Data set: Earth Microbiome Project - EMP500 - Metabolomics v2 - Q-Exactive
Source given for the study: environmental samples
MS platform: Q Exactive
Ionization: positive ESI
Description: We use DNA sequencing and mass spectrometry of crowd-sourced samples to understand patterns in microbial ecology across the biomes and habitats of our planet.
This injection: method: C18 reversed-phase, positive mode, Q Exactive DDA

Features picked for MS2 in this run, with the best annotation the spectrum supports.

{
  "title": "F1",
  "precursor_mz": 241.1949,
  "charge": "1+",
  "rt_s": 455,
  "ms2": [[57.070, 3, "C4H9+"], [67.055, 3, "C5H7+"], [69.070, 4, "C5H9+"], [71.049, 8], [79.055, 2, "C6H7+"], [81.070, 5, "C6H9+"], [93.070, 3, "C7H9+"], [95.085, 5, "C7H11+"], [105.070, 3, "C8H9+"], [107.086, 2, "C8H11+"], [117.070, 7, "C9H9+"], [119.085, 3, "C9H11+"], [121.101, 3], [129.070, 10, "C10H9+"], [131.086, 10, "C10H11+"], [133.101, 3], [135.117, 2], [143.085, 12, "C11H11+"], [145.101, 5], [147.117, 6], [157.101, 16, "C12H13+"], [159.117, 8, "C12H15+"], [161.132, 4, "C12H17+"], [171.117, 23, "C13H15+"], [173.132, 15, "C13H17+"], [185.133, 25, "C14H17+"], [199.148, 19, "C15H19+"], [241.195, 100, "precursor"]]
}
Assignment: The ion is C18H25+.

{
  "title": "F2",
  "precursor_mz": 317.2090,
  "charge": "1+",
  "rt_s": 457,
  "ms2": [[57.070, 5, "C4H9+"], [67.055, 5, "C5H7+"], [69.070, 14, "C5H9+"], [81.070, 5, "C6H9+"], [83.086, 4, "C6H11+"], [93.070, 4, "C7H9+"], [95.086, 15, "C7H11+"], [107.085, 6, "C8H11+"], [109.065, 3, "C7H9O+"], [119.086, 4, "C9H11+"], [121.101, 4], [123.117, 3, "C9H15+"], [131.085, 5, "C10H11+"], [133.101, 6], [135.117, 5], [145.101, 6], [149.096, 3, "C10H13O+"], [149.133, 4, "C11H17+"], [159.117, 6, "C12H15+"], [161.096, 3, "C11H13O+"], [161.133, 5, "C12H17+"], [163.148, 3, "C12H19+"], [173.133, 4, "C13H17+"], [191.107, 3, "C12H15O2+"], [229.161, 3], [271.242, 4], [299.234, 3], [317.209, 100, "precursor"]]
}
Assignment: The ion is C18H30NaO3+. This ion alone may not settle the call.

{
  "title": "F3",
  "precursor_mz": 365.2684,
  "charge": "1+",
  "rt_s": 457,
  "ms2": [[57.070, 5, "C4H9+"], [69.070, 1], [81.070, 2], [85.065, 5, "C5H9O+"], [95.086, 2], [105.070, 1], [107.085, 2], [109.065, 3, "C7H9O+"], [111.044, 2], [135.117, 1], [145.101, 1], [263.201, 57, "C17H27O2+"], [319.263, 2], [347.258, 28, "C22H35O3+"], [365.269, 100, "precursor"]]
}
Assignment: The ion is C22H37O4+.

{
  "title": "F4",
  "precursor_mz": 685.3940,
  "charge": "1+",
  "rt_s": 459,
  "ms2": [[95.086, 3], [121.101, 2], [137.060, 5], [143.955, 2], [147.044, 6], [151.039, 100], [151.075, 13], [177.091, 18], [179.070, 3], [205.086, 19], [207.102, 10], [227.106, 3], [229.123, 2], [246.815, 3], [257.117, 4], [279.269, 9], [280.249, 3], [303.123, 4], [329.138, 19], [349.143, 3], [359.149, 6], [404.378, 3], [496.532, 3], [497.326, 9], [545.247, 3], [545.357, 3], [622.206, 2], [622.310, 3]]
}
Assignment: Unassigned.

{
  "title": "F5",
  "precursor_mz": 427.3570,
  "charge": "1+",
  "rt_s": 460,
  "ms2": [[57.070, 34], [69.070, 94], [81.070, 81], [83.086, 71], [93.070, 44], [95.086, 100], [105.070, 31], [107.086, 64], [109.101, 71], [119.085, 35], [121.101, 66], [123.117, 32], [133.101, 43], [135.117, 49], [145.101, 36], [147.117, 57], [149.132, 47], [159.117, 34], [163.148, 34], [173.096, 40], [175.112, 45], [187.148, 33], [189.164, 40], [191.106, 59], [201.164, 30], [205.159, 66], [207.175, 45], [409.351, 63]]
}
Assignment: Unassigned.

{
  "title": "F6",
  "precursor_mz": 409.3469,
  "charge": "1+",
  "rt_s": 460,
  "ms2": [[55.055, 18, "C4H7+"], [57.070, 16, "C4H9+"], [59.050, 14, "C3H7O+"], [69.070, 42, "C5H9+"], [81.070, 49, "C6H9+"], [83.086, 53, "C6H11+"], [93.070, 16, "C7H9+"], [95.086, 40, "C7H11+"], [97.101, 14, "C7H13+"], [107.086, 28, "C8H11+"], [109.101, 27, "C8H13+"], [119.086, 15, "C9H11+"], [121.101, 30], [123.117, 18, "C9H15+"], [133.101, 20], [135.117, 15], [137.132, 16, "C10H17+"], [145.101, 19], [147.117, 17], [149.133, 17, "C11H17+"], [157.101, 21, "C12H13+"], [159.117, 23, "C12H15+"], [161.132, 18, "C12H17+"], [171.117, 17, "C13H15+"], [185.132, 16, "C14H17+"], [189.163, 14, "C14H21+"], [268.182, 39, "C19H24O+•"], [409.347, 100, "precursor"]]
}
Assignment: The ion is C29H45O+. Likely class: Steroids and steroid derivatives.

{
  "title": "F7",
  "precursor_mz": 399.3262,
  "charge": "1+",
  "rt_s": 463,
  "ms2": [[67.055, 10, "C5H7+"], [69.070, 14, "C5H9+"], [81.070, 37, "C6H9+"], [83.086, 10, "C6H11+"], [93.070, 23, "C7H9+"], [95.086, 34, "C7H11+"], [105.070, 9, "C8H9+"], [107.086, 23, "C8H11+"], [109.101, 21, "C8H13+"], [119.086, 18, "C9H11+"], [121.101, 17], [133.101, 14], [135.117, 16], [145.101, 13], [147.116, 11], [149.133, 12, "C11H17+"], [159.117, 27, "C12H15+"], [161.132, 15, "C12H17+"], [173.096, 9, "C12H13O+"], [173.132, 9, "C13H17+"], [175.111, 9, "C12H15O+"], [175.148, 11, "C13H19+"], [187.148, 9, "C14H19+"], [189.164, 13, "C14H21+"], [203.179, 10, "C15H23+"], [245.227, 27, "C18H29+"], [381.315, 47, "C27H41O+"], [399.327, 100, "precursor"]]
}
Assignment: The ion is C27H43O2+.
Ranked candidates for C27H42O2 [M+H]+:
38% CC(CCCC(C)(C)O)C1CCC2C3CC=C4CC(=O)C=CC4(C)C3CCC12C
4% CC(C)CC=CC(C)C1CCC2C3CCC4CC(=O)C=CC4(C)C3(O)CCC12C
58% other

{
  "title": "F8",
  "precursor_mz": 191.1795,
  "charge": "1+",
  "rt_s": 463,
  "ms2": [[55.055, 5, "C4H7+"], [57.070, 3, "C4H9+"], [67.055, 3, "C5H7+"], [69.070, 15, "C5H9+"], [79.054, 3, "C6H7+"], [81.070, 9, "C6H9+"], [83.086, 8, "C6H11+"], [91.054, 2, "C7H7+"], [93.070, 16, "C7H9+"], [95.086, 49, "C7H11+"], [97.101, 8, "C7H13+"], [105.070, 2, "C8H9+"], [107.086, 28, "C8H11+"], [109.101, 26, "C8H13+"], [111.117, 2], [119.086, 1], [121.101, 55], [123.117, 4, "C9H15+"], [131.086, 2], [133.101, 3], [135.080, 1], [135.117, 45], [145.101, 1], [149.132, 12, "C11H17+"], [163.148, 2, "C12H19+"], [173.132, 2], [191.179, 100, "precursor"]]
}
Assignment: The ion is C14H23+.

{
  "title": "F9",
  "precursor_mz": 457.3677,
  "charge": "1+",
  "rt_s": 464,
  "ms2": [[69.070, 27, "C5H9+"], [81.070, 41, "C6H9+"], [83.086, 22, "C6H11+"], [93.070, 26, "C7H9+"], [95.086, 78, "C7H11+"], [105.070, 16, "C8H9+"], [107.086, 53, "C8H11+"], [109.101, 48, "C8H13+"], [119.085, 23, "C9H11+"], [121.101, 41], [123.117, 21, "C9H15+"], [133.101, 24], [135.117, 40], [147.117, 20], [149.133, 32, "C11H17+"], [159.117, 24, "C12H15+"], [161.133, 26, "C12H17+"], [163.148, 36, "C12H19+"], [165.091, 100, "C10H13O2+"], [175.149, 20, "C13H19+"], [177.091, 33, "C11H13O2+"], [177.164, 21, "C13H21+"], [189.164, 27, "C14H21+"], [191.180, 21, "C14H23+"], [203.107, 16, "C13H15O2+"], [203.179, 39, "C15H23+"], [205.122, 37, "C13H17O2+"], [411.365, 63]]
}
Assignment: Likely formula C30H48O3 ([M+H]+, ion C30H49O3+). Likely class: Prenol lipids.
Ranked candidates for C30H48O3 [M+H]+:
30% Oleanolic acid, CC1(C)CCC2(C(=O)O)CCC3(C)C(=CCC4C5(C)CCC(O)C(C)(C)C5CCC43C)C2C1
15% Ursolic acid, CC1CCC2(C(=O)O)CCC3(C)C(=CCC4C5(C)CCC(O)C(C)(C)C5CCC43C)C2C1C
8% CC(C)=C1CCC2(C(=O)O)CCC3(C)C(CCC4C5(C)CCC(O)C(C)(C)C5CCC43C)C12
4% 28-oxoallobetulin, CC1(C)CCC23CCC4(C)C(CCC5C6(C)CCC(O)C(C)(C)C6CCC54C)C2C1OC3=O
3% Maprounic acid, CC1(C)CCC2(C(=O)O)CC=C3C(C)(CCC4C3(C)CCC3C(C)(C)C(O)CCC43C)C2C1
40% other

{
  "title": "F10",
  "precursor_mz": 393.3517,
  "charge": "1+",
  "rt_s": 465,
  "ms2": [[57.070, 28, "C4H9+"], [69.070, 100, "C5H9+"], [81.070, 46, "C6H9+"], [83.086, 35, "C6H11+"], [93.070, 24, "C7H9+"], [95.086, 72, "C7H11+"], [105.070, 24, "C8H9+"], [107.085, 33, "C8H11+"], [109.101, 48, "C8H13+"], [119.086, 38, "C9H11+"], [121.101, 30], [123.117, 26, "C9H15+"], [131.085, 25, "C10H11+"], [133.101, 25], [135.117, 24], [147.117, 22], [149.132, 29, "C11H17+"], [157.101, 20, "C12H13+"], [159.117, 33, "C12H15+"], [161.133, 20, "C12H17+"], [163.148, 27, "C12H19+"], [175.148, 20, "C13H19+"], [177.164, 22, "C13H21+"], [187.148, 40, "C14H19+"], [189.164, 23, "C14H21+"], [201.164, 22, "C15H21+"], [203.179, 23, "C15H23+"], [393.352, 78, "precursor"]]
}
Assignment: Best ion formula, uncertain: C29H45+.

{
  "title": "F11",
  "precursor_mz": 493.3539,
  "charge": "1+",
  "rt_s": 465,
  "ms2": [[67.055, 12, "C5H7+"], [69.070, 29, "C5H9+"], [81.070, 32, "C6H9+"], [83.086, 18, "C6H11+"], [93.070, 15, "C7H9+"], [95.086, 32, "C7H11+"], [97.101, 18, "C7H13+"], [107.086, 27, "C8H11+"], [109.101, 33, "C8H13+"], [111.080, 12, "C7H11O+"], [119.085, 14, "C9H11+"], [121.102, 17], [123.116, 15, "C9H15+"], [135.117, 20], [139.075, 28, "C8H11O2+"], [149.096, 11, "C10H13O+"], [149.132, 16, "C11H17+"], [151.075, 18, "C9H11O2+"], [161.133, 11, "C12H17+"], [165.054, 13, "C9H9O3+"], [177.091, 100, "C11H13O2+"], [193.086, 20, "C11H13O3+"], [205.123, 14, "C13H17O2+"], [411.325, 17, "C28H43O2+"], [415.319, 20], [429.337, 35, "C28H45O3+"], [439.323, 14], [457.331, 21, "C29H45O4+"]]
}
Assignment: The ion is C29H49O6+.

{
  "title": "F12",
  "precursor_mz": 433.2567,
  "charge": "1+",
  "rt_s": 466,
  "ms2": [[57.070, 13, "C4H9+"], [59.073, 6], [62.912, 6], [69.070, 14, "C5H9+"], [75.013, 6], [81.070, 17, "C6H9+"], [83.086, 17, "C6H11+"], [95.086, 12, "C7H11+"], [107.085, 7, "C8H11+"], [109.101, 9, "C8H13+"], [121.101, 8], [145.100, 7], [149.132, 9, "C11H17+"], [152.918, 6], [153.054, 9, "C8H9O3+"], [159.117, 7, "C12H15+"], [165.793, 7], [169.050, 7, "C8H9O4+"], [171.118, 7, "C13H15+"], [203.105, 10, "C11H16NaO2+"], [253.141, 100, "C12H22NaO4+"], [293.172, 10, "C15H26NaO4+"], [331.187, 67, "C18H28NaO4+"], [391.284, 9], [433.253, 15, "precursor"]]
}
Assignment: Likely formula C23H38O6 ([M+Na]+, ion C23H38NaO6+).
Ranked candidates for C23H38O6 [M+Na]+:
13% CCC(C)C(=O)OC1CCCC2C=CC(C)C(CCC(O)CC(O)CC(=O)O)C21
7% CC(C)(C)C(=O)OCC1(CO)CC(=CCCCCCCCCCCC=O)C(=O)O1
80% other

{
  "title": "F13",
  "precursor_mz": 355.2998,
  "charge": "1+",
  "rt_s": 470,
  "ms2": [[67.055, 11, "C5H7+"], [81.070, 61, "C6H9+"], [93.070, 27, "C7H9+"], [95.085, 61, "C7H11+"], [97.065, 16, "C6H9O+"], [105.070, 21, "C8H9+"], [107.086, 30, "C8H11+"], [109.101, 49, "C8H13+"], [119.086, 35, "C9H11+"], [121.101, 37], [123.117, 19, "C9H15+"], [133.101, 23], [135.116, 30], [145.101, 18], [147.117, 23], [149.132, 52, "C11H17+"], [159.117, 32, "C12H15+"], [161.133, 31, "C12H17+"], [163.148, 20, "C12H19+"], [173.133, 16, "C13H17+"], [175.148, 19, "C13H19+"], [187.148, 25, "C14H19+"], [189.164, 55, "C14H21+"], [191.180, 16, "C14H23+"], [215.179, 17, "C16H23+"], [229.195, 17, "C17H25+"], [337.290, 25], [355.300, 100, "precursor"]]
}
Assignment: Level 3: related to the [M+H-H2O]+ ion of 24(S)-hydroxycholesterol, CC(C)C(O)CCC(C)C1CCC2C3CC=C4CC(O)CCC4(C)C3CCC12C, with -C2H6 (-30.0470 Da). That gives C25H39O+. The link is tentative.

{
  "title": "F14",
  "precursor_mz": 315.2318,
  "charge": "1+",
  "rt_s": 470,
  "ms2": [[55.055, 7, "C4H7+"], [57.070, 14, "C4H9+"], [67.055, 5, "C5H7+"], [69.070, 78, "C5H9+"], [79.054, 6, "C6H7+"], [81.070, 14, "C6H9+"], [83.086, 21, "C6H11+"], [93.070, 24, "C7H9+"], [95.086, 17, "C7H11+"], [105.070, 8, "C8H9+"], [107.086, 25, "C8H11+"], [109.101, 6, "C8H13+"], [119.085, 8, "C9H11+"], [121.101, 17], [131.086, 7, "C10H11+"], [135.117, 7], [143.086, 7, "C11H11+"], [145.101, 9], [147.117, 10], [149.133, 39, "C11H17+"], [157.101, 6, "C12H13+"], [163.075, 6, "C10H11O2+"], [163.148, 5, "C12H19+"], [173.096, 7, "C12H13O+"], [185.132, 6, "C14H17+"], [191.106, 7, "C12H15O2+"], [199.148, 6, "C15H19+"], [315.232, 100, "precursor"]]
}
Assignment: The ion is C21H31O2+.

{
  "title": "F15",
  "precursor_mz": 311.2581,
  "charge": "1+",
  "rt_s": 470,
  "ms2": [[55.055, 19, "C4H7+"], [57.070, 34, "C4H9+"], [67.055, 60, "C5H7+"], [69.070, 36, "C5H9+"], [71.086, 11, "C5H11+"], [79.054, 17, "C6H7+"], [81.070, 100, "C6H9+"], [83.086, 58, "C6H11+"], [93.070, 32, "C7H9+"], [95.086, 100, "C7H11+"], [97.065, 12, "C6H9O+"], [97.101, 18, "C7H13+"], [107.086, 28, "C8H11+"], [109.101, 55, "C8H13+"], [111.081, 19, "C7H11O+"], [121.101, 43], [123.117, 27, "C9H15+"], [127.112, 16, "C8H15O+"], [135.117, 37], [137.132, 17, "C10H17+"], [149.133, 33, "C11H17+"], [161.133, 12, "C12H17+"], [169.122, 22, "C10H17O2+"], [173.132, 12], [233.226, 18, "C17H29+"], [243.211, 22, "C18H27+"], [261.221, 33, "C18H29O+"], [279.232, 74, "C18H31O2+"]]
}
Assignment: The ion is C19H35O3+.

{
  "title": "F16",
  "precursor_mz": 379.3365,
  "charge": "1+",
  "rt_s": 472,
  "ms2": [[57.070, 4, "C4H9+"], [67.054, 3, "C5H7+"], [69.070, 8, "C5H9+"], [71.086, 3, "C5H11+"], [81.070, 8, "C6H9+"], [83.086, 7, "C6H11+"], [85.065, 3], [95.086, 21, "C7H11+"], [97.101, 8, "C7H13+"], [107.086, 4, "C8H11+"], [109.101, 9, "C8H13+"], [119.086, 3, "C9H11+"], [123.117, 5, "C9H15+"], [131.086, 3, "C10H11+"], [135.117, 4], [147.116, 2], [151.148, 4, "C11H19+"], [157.101, 54, "C12H13+"], [159.117, 40, "C12H15+"], [171.116, 4, "C13H15+"], [187.149, 3, "C14H19+"], [197.132, 4, "C15H17+"], [199.148, 4, "C15H19+"], [211.148, 4, "C16H19+"], [213.163, 2, "C16H21+"], [239.180, 3, "C18H23+"], [361.280, 4], [379.336, 100, "precursor"]]
}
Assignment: The ion is C28H43+.
Ranked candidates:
11% Cc1c2c(cc3c1CCC1(C)C3CCC1C(C)CCC(C)C(C)C)CC(O)CC2 as [M+H-H2O]+
5% CC(C)C(C)CCC(C)C1CCC2C3=C(CCC21C)C1(C)CCC(O)CC1=CC3O as [M+H-2H2O]+ (in silico)
84% other

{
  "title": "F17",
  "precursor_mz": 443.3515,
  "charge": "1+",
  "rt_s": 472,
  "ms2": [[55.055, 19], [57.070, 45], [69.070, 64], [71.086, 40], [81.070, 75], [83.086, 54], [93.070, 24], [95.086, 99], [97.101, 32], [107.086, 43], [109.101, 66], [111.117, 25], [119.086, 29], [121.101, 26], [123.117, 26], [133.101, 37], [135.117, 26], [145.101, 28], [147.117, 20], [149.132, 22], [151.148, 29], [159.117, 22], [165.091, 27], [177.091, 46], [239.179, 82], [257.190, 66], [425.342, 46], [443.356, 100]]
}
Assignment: No confident match or formula.

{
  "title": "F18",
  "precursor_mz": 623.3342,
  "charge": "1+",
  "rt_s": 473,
  "ms2": [[69.070, 3], [81.070, 8, "C6H9+"], [83.086, 4], [93.070, 7, "C7H9+"], [107.085, 7, "C8H11+"], [135.117, 4], [145.100, 3], [147.117, 5], [157.114, 4], [167.070, 3], [179.121, 4], [205.086, 4], [217.083, 4], [295.022, 14, "C14H8NaO6+"], [307.021, 64, "C15H8NaO6+"], [363.084, 100, "C19H16NaO6+"], [431.145, 18], [443.146, 14, "C25H24NaO6+"], [453.123, 4], [486.200, 5], [567.270, 6], [623.334, 52, "precursor"]]
}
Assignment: Likely formula C38H48O6 ([M+Na]+, ion C38H48NaO6+).
Ranked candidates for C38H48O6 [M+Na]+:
15% CC(C)=CCCC1(C)C(CC=C(C)C)CC2(CC=C(C)C)C(=O)c3c(oc4c(O)c(O)ccc4c3=O)C1(CC=C(C)C)C2=O
9% C=C(C)C(CC=C(C)C)CC12CC(CC=C(C)C)C(C)(C)C(CC=C(C)C)(C1=O)c1oc3cc(O)c(O)cc3c(=O)c1C2=O
76% other

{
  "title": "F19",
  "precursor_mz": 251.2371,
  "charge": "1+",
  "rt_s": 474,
  "ms2": [[55.018, 29, "C3H3O+"], [55.055, 16, "C4H7+"], [57.034, 10, "C3H5O+"], [57.070, 23, "C4H9+"], [67.055, 25, "C5H7+"], [69.070, 71, "C5H9+"], [71.086, 20, "C5H11+"], [79.054, 14, "C6H7+"], [81.070, 47, "C6H9+"], [83.049, 14, "C5H7O+"], [83.086, 49, "C6H11+"], [93.070, 27, "C7H9+"], [95.086, 68, "C7H11+"], [97.065, 14, "C6H9O+"], [97.101, 22, "C7H13+"], [107.086, 28, "C8H11+"], [109.101, 30, "C8H13+"], [121.101, 29], [123.117, 9, "C9H15+"], [125.024, 19], [135.117, 25], [149.134, 9], [153.127, 67, "C10H17O+"], [157.101, 14], [169.159, 23, "C11H21O+"], [233.153, 8], [233.227, 8, "C17H29+"], [251.237, 100, "precursor"]]
}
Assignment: Likely formula C17H30O ([M+H]+, ion C17H31O+).
Ranked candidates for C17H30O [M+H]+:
11% CCCCCCCCC(=O)C=CC1CCCCC1 (in silico)
89% other

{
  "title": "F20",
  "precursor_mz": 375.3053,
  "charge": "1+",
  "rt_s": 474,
  "ms2": [[55.055, 3, "C4H7+"], [57.070, 4, "C4H9+"], [67.054, 2, "C5H7+"], [69.070, 23, "C5H9+"], [71.086, 1, "C5H11+"], [81.066, 1], [81.070, 7, "C6H9+"], [83.086, 5, "C6H11+"], [95.085, 3, "C7H11+"], [109.101, 3, "C8H13+"], [119.086, 1, "C9H11+"], [121.101, 1], [151.039, 3], [157.101, 4, "C12H13+"], [183.117, 3, "C14H15+"], [197.133, 5, "C15H17+"], [209.132, 4, "C16H17+"], [211.149, 2], [221.132, 2, "C17H17+"], [223.148, 5, "C17H19+"], [225.163, 4, "C17H21+"], [235.149, 3, "C18H19+"], [249.164, 20, "C19H21+"], [249.187, 1], [250.172, 9, "C19H22+•"], [251.180, 3, "C19H23+"], [334.243, 7], [375.305, 100, "precursor"]]
}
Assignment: The ion is C28H39+.

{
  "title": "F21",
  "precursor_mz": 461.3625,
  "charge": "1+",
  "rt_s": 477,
  "ms2": [[55.055, 23, "C4H7+"], [57.070, 43, "C4H9+"], [69.070, 71, "C5H9+"], [71.086, 23, "C5H11+"], [81.070, 72, "C6H9+"], [83.086, 55, "C6H11+"], [95.086, 93, "C7H11+"], [97.101, 45, "C7H13+"], [107.085, 23, "C8H11+"], [109.101, 64, "C8H13+"], [111.117, 31, "C8H15+"], [121.101, 25], [123.117, 46, "C9H15+"], [137.060, 36, "C8H9O2+"], [137.133, 22, "C10H17+"], [139.075, 69, "C8H11O2+"], [151.076, 40, "C9H11O2+"], [165.055, 42, "C9H9O3+"], [165.091, 25, "C10H13O2+"], [167.070, 38, "C9H11O3+"], [177.091, 100, "C11H13O2+"], [179.070, 23, "C10H11O3+"], [181.086, 26, "C10H13O3+"], [193.086, 22, "C11H13O3+"], [263.275, 22], [325.212, 32], [397.346, 29, "C28H45O+"], [443.354, 44]]
}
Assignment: The ion is C29H49O4+.

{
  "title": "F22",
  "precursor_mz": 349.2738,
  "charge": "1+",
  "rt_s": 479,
  "ms2": [[69.070, 4, "C5H9+"], [71.086, 2], [81.070, 5, "C6H9+"], [83.086, 3, "C6H11+"], [85.065, 2], [93.070, 4, "C7H9+"], [95.085, 6, "C7H11+"], [97.065, 2], [105.070, 2, "C8H9+"], [107.086, 4, "C8H11+"], [109.065, 4, "C7H9O+"], [109.102, 3, "C8H13+"], [111.080, 2, "C7H11O+"], [119.086, 4, "C9H11+"], [121.101, 3], [123.080, 27, "C8H11O+"], [133.101, 3], [135.117, 2], [147.117, 3], [149.132, 2, "C11H17+"], [159.117, 2, "C12H15+"], [161.132, 2], [179.143, 46, "C12H19O+"], [193.159, 2], [275.199, 2], [293.211, 20, "C18H29O3+"], [331.264, 6, "C22H35O2+"], [349.274, 100, "precursor"]]
}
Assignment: Likely formula C22H36O3 ([M+H]+, ion C22H37O3+).
Ranked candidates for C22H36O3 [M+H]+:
38% 12,15-Epoxy-13,14-dimethyleicosa-10,12,14-trienoic acid, CCCCCc1oc(C=CCCCCCCCCC(=O)O)c(C)c1C
62% other
